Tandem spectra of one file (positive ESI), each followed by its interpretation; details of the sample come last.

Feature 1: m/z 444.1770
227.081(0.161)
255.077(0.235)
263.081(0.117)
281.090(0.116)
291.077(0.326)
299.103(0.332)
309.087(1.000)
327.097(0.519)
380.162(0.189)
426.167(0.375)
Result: Ion C22H26N3O7+, likely [M+H]+ of C22H25N3O7; structure open. Class: Harmala alkaloids. Confidence 0.98. Elutes at 235 s.
Fragment ions: 426.167 = C22H24N3O6+ (H2O lost) | 380.162 = C21H22N3O4+ (CH2O2 + H2O lost) | 309.087 = C17H13N2O4+ | 299.103 = C16H15N2O4+ | 281.090 = C13H15NO6+• | 255.077 = C14H11N2O3+

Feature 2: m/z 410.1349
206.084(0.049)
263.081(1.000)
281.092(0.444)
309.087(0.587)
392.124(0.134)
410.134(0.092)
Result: Ion C21H20N3O6+, likely [M+H]+ of C21H19N3O6; structure open. Confidence 0.95. Elutes at 233 s.
Fragment ions: 410.134 = C21H20N3O6+ precursor | 392.124 = C21H18N3O5+ (H2O lost) | 309.087 = C17H13N2O4+ | 281.092 = C16H13N2O3+ | 263.081 = C16H11N2O2+
Chance of each structure for C21H19N3O6 [M+H]+: CC(O)C(NC(=O)c1cc2c([nH]c3ccccc32)c(-c2ccc(CO)o2)n1)C(=O)O (in silico) (16%) | something else (84%)

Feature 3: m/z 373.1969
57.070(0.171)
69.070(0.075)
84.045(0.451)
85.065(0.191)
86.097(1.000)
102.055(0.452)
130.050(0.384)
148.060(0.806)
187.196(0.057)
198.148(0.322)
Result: Ion C17H29N2O7+, likely [M+H]+ of C17H28N2O7; structure open. Class: Carboxylic acids and derivatives. Confidence 0.98. Elutes at 231 s.
Fragment ions: 198.148 = C11H20NO2+ | 148.060 = C5H10NO4+ | 130.050 = C5H8NO3+ | 102.055 = C4H8NO2+ | 86.097 = C5H12N+ | 85.065 = C5H9O+ | 84.045 = C4H6NO+ | 69.070 = C5H9+ | 57.070 = C4H9+

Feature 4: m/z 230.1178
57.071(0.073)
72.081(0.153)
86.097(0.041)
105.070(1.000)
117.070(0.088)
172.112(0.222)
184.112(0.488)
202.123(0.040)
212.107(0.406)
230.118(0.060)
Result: Ion C14H16NO2+, likely [M+H]+ of C14H15NO2; structure open. Confidence 0.98. Elutes at 235 s.
Fragment ions: 230.118 = C14H16NO2+ precursor | 212.107 = C14H14NO+ (H2O lost) | 184.112 = C13H14N+ (CH2O2 lost) | 172.112 = C12H14N+ (C2H2O2 lost) | 117.070 = C9H9+ | 105.070 = C8H9+ | 72.081 = C4H10N+ | 57.071 = C4H9+
Chance of each structure for C14H15NO2 [M+H]+: Ganodine, O=Cc1ccc(CO)n1CCc1ccccc1 (30%) | O=C(CO)c1cccn1CCc1ccccc1 (in silico) (6%) | something else (64%)

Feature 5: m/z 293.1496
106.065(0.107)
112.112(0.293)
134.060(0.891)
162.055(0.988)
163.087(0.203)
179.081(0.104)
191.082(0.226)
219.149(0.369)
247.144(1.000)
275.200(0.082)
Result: Ion C15H21N2O4+, likely [M+H]+ of C15H20N2O4; structure open. Class: Carboxylic acids and derivatives. Confidence 0.90. Elutes at 232 s.
Fragment ions: 247.144 = C14H19N2O2+ (CH2O2 lost) | 219.149 = C13H19N2O+ (C2H2O3 lost) | 191.082 = C10H11N2O2+ | 179.081 = C9H11N2O2+ | 163.087 = C9H11N2O+ | 162.055 = C9H8NO2+ | 134.060 = C8H8NO+ | 112.112 = C7H14N+ | 106.065 = C7H8N+

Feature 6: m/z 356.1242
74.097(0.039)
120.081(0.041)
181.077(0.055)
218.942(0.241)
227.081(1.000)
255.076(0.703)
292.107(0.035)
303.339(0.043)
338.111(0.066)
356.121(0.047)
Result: Ion C18H18N3O5+, likely [M+H]+ of C18H17N3O5; structure open. Confidence 0.98. Elutes at 233 s.
Fragment ions: 356.121 = C18H18N3O5+ precursor | 255.076 = C14H11N2O3+ | 227.081 = C13H11N2O2+ | 181.077 = C12H9N2+ | 120.081 = C8H10N+
Chance of each structure for C18H17N3O5 [M+H]+: CC(=O)c1nc(C(=O)NC(C(=O)O)C(C)O)cc2c1[nH]c1ccccc12 (in silico) (21%) | something else (79%)

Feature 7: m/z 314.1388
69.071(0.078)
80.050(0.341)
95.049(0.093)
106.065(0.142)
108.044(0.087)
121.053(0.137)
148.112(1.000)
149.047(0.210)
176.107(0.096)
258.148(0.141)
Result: Ion C18H20NO4+, likely [M+H]+ of C18H19NO4; structure open. Confidence 0.94. Elutes at 236 s.
Fragment ions: 176.107 = C11H14NO+ | 149.047 = C8H7NO2+• | 148.112 = C10H14N+ | 121.053 = C7H7NO+• | 108.044 = C6H6NO+ | 106.065 = C7H8N+ | 95.049 = C6H7O+ | 80.050 = C5H6N+ | 69.071 = C5H9+

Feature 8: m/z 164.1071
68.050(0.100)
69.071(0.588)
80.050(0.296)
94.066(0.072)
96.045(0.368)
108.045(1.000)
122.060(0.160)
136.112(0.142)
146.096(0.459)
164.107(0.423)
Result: Composition C10H14NO+; not identified further. Possibly formed in the source. Confidence 1.00. Elutes at 235 s.
Fragment ions: 164.107 = C10H14NO+ precursor | 146.096 = C10H12N+ (H2O lost) | 136.112 = C9H14N+ (CO lost) | 122.060 = C7H8NO+ (C3H6 lost) | 108.045 = C6H6NO+ (C4H8 lost) | 96.045 = C5H6NO+ (C5H8 lost) | 94.066 = C6H8N+ (C4H6O lost) | 80.050 = C5H6N+ (C5H8O lost) | 69.071 = C5H9+ (C5H5NO lost) | 68.050 = C4H6N+ (C6H8O lost)

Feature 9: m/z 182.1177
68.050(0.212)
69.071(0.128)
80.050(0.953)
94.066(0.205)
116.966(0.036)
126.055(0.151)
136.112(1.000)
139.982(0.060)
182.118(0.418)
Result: Composition C10H16NO2+; not identified further. Class: Carboxylic acids and derivatives. Possibly formed in the source. Confidence 1.00. Elutes at 235 s.
Fragment ions: 182.118 = C10H16NO2+ precursor | 136.112 = C9H14N+ (CH2O2 lost) | 126.055 = C6H8NO2+ (C4H8 lost) | 94.066 = C6H8N+ (C4H8O2 lost) | 80.050 = C5H6N+ | 69.071 = C5H9+ | 68.050 = C4H6N+

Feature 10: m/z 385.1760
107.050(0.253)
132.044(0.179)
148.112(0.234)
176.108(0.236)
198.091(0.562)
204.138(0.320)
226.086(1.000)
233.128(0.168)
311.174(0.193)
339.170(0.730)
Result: Ion C21H25N2O5+, likely [M+H]+ of C21H24N2O5; structure open. Confidence 0.96. Elutes at 233 s.
Fragment ions: 339.170 = C20H23N2O3+ (CH2O2 lost) | 233.128 = C13H17N2O2+ | 226.086 = C14H12NO2+ | 204.138 = C13H18NO+ | 198.091 = C13H12NO+ | 176.108 = C11H14NO+ | 148.112 = C10H14N+ | 132.044 = C8H6NO+ | 107.050 = C7H7O+

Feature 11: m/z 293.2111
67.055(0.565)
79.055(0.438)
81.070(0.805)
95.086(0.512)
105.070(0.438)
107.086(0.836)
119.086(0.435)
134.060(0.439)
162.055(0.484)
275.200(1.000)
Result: Composition C18H29O3+; not identified further. Class: Fatty Acyls. Confidence 1.00. Elutes at 234 s.
Fragment ions: 275.200 = C18H27O2+ (H2O lost) | 119.086 = C9H11+ | 107.086 = C8H11+ | 105.070 = C8H9+ | 95.086 = C7H11+ | 81.070 = C6H9+ | 79.055 = C6H7+ | 67.055 = C5H7+

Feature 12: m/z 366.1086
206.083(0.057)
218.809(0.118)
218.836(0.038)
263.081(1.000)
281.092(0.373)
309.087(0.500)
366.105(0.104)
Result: Ion C19H16N3O5+, likely [M+H]+ of C19H15N3O5; structure open. Confidence 0.98. Elutes at 236 s.
Fragment ions: 366.105 = C19H16N3O5+ precursor | 309.087 = C17H13N2O4+ (C2H3NO lost) | 281.092 = C16H13N2O3+ (C3H3NO2 lost) | 263.081 = C16H11N2O2+
Chance of each structure for C19H15N3O5 [M+H]+: O=C(O)CNC(=O)c1cc2c([nH]c3ccccc32)c(-c2ccc(CO)o2)n1 (in silico) (18%) | something else (82%)

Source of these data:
The study covers: Botrytis cinerea, Bacillus subtilis
MS platform: Q Exactive HF
This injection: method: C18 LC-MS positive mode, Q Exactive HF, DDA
Data set: Botrytis-Bacillus - Interaction
